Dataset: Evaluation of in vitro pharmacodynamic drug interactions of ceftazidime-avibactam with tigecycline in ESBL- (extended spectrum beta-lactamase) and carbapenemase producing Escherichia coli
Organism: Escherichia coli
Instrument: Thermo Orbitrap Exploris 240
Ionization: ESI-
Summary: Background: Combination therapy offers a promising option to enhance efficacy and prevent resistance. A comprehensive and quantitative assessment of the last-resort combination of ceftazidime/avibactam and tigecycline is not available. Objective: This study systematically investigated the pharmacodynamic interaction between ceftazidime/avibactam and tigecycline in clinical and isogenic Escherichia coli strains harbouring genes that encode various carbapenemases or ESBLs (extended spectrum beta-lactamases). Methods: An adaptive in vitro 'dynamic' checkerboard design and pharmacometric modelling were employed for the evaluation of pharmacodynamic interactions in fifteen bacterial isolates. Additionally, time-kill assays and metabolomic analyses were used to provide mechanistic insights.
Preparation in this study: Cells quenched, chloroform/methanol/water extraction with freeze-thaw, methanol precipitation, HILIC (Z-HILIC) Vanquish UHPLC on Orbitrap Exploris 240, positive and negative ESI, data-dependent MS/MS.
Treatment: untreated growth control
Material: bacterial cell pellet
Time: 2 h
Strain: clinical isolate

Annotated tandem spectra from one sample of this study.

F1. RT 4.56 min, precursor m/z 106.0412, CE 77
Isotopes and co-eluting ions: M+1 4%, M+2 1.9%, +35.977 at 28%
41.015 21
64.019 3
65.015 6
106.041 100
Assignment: Likely formula C5H5N3 ([M-H]-, ion C5H4N3-). Confidence 0.90.
Annotated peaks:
  64.019 = C4H2N-
  65.015 = C3HN2-
  106.041 = C5H4N3- (precursor)
Candidates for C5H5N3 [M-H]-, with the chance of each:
  5-ethynyl-1H-imidazol-2-amine, C#Cc1cnc(N)[nH]1: 0.11
  CC(CC#N)=NC#N (in silico): 0.04
  other: 0.85

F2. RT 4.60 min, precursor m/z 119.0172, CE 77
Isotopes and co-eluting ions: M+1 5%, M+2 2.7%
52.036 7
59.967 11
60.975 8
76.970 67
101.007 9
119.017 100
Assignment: Best ion formula, uncertain: C4H7O2S-. Likely class: Sulfonyls. Confidence 0.51.
Annotated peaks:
  60.975 = CHOS-
  76.970 = CHO2S-
  101.007 = C4H5OS-
  119.017 = C4H7O2S- (precursor)

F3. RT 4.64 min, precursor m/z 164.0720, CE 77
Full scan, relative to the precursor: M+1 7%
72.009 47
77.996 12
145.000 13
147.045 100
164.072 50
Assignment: Likely formula C9H11NO2 ([M-H]-, ion C9H10NO2-). Confidence 0.94.
Annotated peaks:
  72.009 = C2H2NO2-
  147.045 = C9H7O2-
  164.072 = C9H10NO2- (precursor)
Candidates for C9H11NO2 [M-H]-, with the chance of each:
  Phenylalanine, NC(Cc1ccccc1)C(=O)O: 0.16
  other: 0.84

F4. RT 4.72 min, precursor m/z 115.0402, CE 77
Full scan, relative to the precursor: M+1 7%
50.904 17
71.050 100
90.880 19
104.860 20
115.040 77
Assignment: Likely formula C5H8O3 ([M-H]-, ion C5H7O3-). Confidence 0.94.
Annotated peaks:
  71.050 = C4H7O-
  115.040 = C5H7O3- (precursor)
Candidates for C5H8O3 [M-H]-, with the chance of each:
  3-Oxopentanoic acid, CCC(=O)CC(=O)O: 0.30
  4-hydroxypent-2-enoic acid, CC(O)C=CC(=O)O: 0.05
  alpha-Ketoisovaleric acid, CC(C)C(=O)C(=O)O: 0.05
  other: 0.60

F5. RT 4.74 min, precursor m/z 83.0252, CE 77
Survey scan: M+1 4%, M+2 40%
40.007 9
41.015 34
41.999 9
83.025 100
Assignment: Likely formula C3H4N2O ([M-H]-, ion C3H3N2O-). Confidence 0.96.
Annotated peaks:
  41.999 = CNO-
  83.025 = C3H3N2O- (precursor)
Candidates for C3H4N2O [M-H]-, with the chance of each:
  N-cyanoacetamide, CC(=O)NC#N: 0.25
  other: 0.75

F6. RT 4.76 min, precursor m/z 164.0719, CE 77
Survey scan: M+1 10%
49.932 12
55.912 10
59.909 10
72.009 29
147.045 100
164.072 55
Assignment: Likely formula C9H11NO2 ([M-H]-, ion C9H10NO2-). Confidence 0.98.
Annotated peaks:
  72.009 = C2H2NO2-
  147.045 = C9H7O2-
  164.072 = C9H10NO2- (precursor)
Candidates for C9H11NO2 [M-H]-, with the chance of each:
  Phenylalanine, NC(Cc1ccccc1)C(=O)O: 0.41
  other: 0.59

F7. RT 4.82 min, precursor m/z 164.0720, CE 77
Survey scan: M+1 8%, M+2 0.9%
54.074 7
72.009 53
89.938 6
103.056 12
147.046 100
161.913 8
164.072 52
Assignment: Phenylalanine, NC(Cc1ccccc1)C(=O)O; C9H11NO2, [M-H]-. No standard was run. Likely class: Carboxylic acids and derivatives. Confidence 0.96.
Annotated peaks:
  72.009 = C2H2NO2-
  103.056 = C8H7-
  147.046 = C9H7O2-
  164.072 = C9H10NO2- (precursor)
Candidates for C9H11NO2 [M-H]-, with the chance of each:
  Phenylalanine, NC(Cc1ccccc1)C(=O)O: 0.96
  other: 0.04

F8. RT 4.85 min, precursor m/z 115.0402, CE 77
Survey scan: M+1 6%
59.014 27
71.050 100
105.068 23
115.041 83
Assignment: Likely formula C5H8O3 ([M-H]-, ion C5H7O3-). Confidence 0.96.
Annotated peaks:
  59.014 = C2H3O2-
  71.050 = C4H7O-
  115.041 = C5H7O3- (precursor)
Candidates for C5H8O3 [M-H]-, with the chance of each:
  3-Oxopentanoic acid, CCC(=O)CC(=O)O: 0.30
  5-oxopentanoate, O=CCCCC(=O)O: 0.09
  other: 0.61

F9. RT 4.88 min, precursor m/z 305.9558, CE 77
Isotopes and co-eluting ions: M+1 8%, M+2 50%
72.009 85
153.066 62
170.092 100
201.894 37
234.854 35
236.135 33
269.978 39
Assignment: No annotation.

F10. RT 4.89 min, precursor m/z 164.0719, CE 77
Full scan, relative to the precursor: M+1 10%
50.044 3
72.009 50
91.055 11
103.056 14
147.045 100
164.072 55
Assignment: Phenylalanine, NC(Cc1ccccc1)C(=O)O; C9H11NO2, [M-H]-. No standard was run. Likely class: Carboxylic acids and derivatives. Confidence 0.97.
Annotated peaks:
  72.009 = C2H2NO2-
  91.055 = C7H7-
  103.056 = C8H7-
  147.045 = C9H7O2-
  164.072 = C9H10NO2- (precursor)
Candidates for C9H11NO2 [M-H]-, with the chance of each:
  Phenylalanine, NC(Cc1ccccc1)C(=O)O: 0.97
  other: 0.03

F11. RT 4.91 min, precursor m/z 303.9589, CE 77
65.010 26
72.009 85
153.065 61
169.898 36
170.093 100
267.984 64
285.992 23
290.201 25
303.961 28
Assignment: Unknown.

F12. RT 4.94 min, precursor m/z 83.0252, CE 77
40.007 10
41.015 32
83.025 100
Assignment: Likely formula C3H4N2O ([M-H]-, ion C3H3N2O-). Confidence 0.98.
Candidates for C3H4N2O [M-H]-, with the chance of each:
  N-cyanoacetamide, CC(=O)NC#N: 0.21
  5-methyl-1,2,4-oxadiazole, Cc1ncno1: 0.04
  other: 0.75

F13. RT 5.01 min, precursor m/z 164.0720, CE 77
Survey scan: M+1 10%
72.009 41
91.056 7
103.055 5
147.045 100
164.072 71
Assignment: Phenylalanine, NC(Cc1ccccc1)C(=O)O; C9H11NO2, [M-H]-. No standard was run. Likely class: Carboxylic acids and derivatives. Confidence 0.97.
Annotated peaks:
  72.009 = C2H2NO2-
  91.056 = C7H7-
  103.055 = C8H7-
  147.045 = C9H7O2-
  164.072 = C9H10NO2- (precursor)
Candidates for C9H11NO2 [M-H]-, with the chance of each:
  Phenylalanine, NC(Cc1ccccc1)C(=O)O: 0.97
  other: 0.03

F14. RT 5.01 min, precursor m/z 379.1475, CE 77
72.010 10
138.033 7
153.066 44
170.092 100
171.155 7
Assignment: Unassigned.

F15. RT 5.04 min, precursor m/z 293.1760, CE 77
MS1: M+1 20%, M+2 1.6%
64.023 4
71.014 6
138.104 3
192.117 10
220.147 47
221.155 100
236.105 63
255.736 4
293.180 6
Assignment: Not annotated.

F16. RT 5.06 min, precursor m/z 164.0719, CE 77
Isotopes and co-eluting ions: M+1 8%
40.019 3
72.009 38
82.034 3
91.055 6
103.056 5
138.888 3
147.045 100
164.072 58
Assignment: Phenylalanine, NC(Cc1ccccc1)C(=O)O; C9H11NO2, [M-H]-. No standard was run. Likely class: Carboxylic acids and derivatives. Confidence 0.97.
Annotated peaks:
  72.009 = C2H2NO2-
  91.055 = C7H7-
  103.056 = C8H7-
  147.045 = C9H7O2-
  164.072 = C9H10NO2- (precursor)
Candidates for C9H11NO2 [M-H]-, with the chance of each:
  Phenylalanine, NC(Cc1ccccc1)C(=O)O: 0.97
  other: 0.03

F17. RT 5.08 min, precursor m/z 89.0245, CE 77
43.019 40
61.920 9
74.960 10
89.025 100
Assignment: The ion is C3H5O3-. Confidence 1.00.
Annotated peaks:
  43.019 = C2H3O-
  89.025 = C3H5O3- (precursor)

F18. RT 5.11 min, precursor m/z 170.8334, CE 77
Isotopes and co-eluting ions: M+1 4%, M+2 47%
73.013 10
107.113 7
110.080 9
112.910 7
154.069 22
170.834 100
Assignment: No confident match or formula.

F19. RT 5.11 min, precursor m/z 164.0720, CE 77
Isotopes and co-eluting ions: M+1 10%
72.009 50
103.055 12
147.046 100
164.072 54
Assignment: Phenylalanine, NC(Cc1ccccc1)C(=O)O; C9H11NO2, [M-H]-. No standard was run. Likely class: Carboxylic acids and derivatives. Confidence 0.97.
Annotated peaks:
  72.009 = C2H2NO2-
  103.055 = C8H7-
  147.046 = C9H7O2-
  164.072 = C9H10NO2- (precursor)
Candidates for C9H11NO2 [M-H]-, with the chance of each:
  Phenylalanine, NC(Cc1ccccc1)C(=O)O: 0.97
  other: 0.03

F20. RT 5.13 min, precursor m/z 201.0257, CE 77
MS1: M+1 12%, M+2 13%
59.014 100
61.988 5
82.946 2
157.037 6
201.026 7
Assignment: Not annotated.
